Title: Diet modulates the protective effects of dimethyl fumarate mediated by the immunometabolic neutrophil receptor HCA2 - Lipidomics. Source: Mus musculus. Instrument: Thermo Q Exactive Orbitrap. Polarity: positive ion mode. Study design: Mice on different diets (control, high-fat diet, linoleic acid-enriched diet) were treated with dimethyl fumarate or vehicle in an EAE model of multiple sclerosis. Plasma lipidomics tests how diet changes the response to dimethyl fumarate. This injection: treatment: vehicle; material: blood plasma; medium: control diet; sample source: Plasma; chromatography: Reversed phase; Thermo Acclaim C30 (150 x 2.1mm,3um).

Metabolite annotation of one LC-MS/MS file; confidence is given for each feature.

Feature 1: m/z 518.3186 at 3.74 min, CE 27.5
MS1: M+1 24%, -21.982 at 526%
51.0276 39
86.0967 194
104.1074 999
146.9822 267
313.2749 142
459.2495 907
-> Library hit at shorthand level: LPC 16:0 | C24H50NO7P | [M+Na]+. Branching and the place of the chain on the backbone are not determined.
Assigned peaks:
  459.2495 C21H41NaO7P+
  313.2749 C19H37O3+
  146.9822 C2H5NaO4P+
  104.1074 C5H14NO+
  86.0967 C5H12N+

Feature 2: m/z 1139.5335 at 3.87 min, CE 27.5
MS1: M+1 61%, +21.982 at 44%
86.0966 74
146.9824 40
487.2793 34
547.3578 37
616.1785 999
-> Not annotated.

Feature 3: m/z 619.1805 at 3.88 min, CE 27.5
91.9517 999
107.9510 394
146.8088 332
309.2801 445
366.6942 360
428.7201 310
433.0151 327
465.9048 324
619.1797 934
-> Unassigned.

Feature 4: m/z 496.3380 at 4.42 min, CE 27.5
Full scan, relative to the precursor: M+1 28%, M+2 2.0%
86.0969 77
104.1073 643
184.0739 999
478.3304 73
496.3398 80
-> Level 3: LPC 16:0 | C24H50NO7P | [M+H]+.
Assigned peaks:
  496.3398 C24H51NO7P+ precursor
  478.3304 C24H49NO6P+
  184.0739 C5H15NO4P+
  104.1073 C5H14NO+
  86.0969 C5H12N+

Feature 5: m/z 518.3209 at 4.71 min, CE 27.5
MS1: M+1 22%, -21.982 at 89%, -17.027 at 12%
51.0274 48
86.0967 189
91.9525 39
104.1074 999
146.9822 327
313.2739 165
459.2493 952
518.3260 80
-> C24H50NO7P, seen as [M+Na]+: LPC 16:0.
Assigned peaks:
  518.3260 C24H50NNaO7P+ precursor
  459.2493 C21H41NaO7P+
  313.2739 C19H37O3+
  146.9822 C2H5NaO4P+
  104.1074 C5H14NO+
  86.0967 C5H12N+
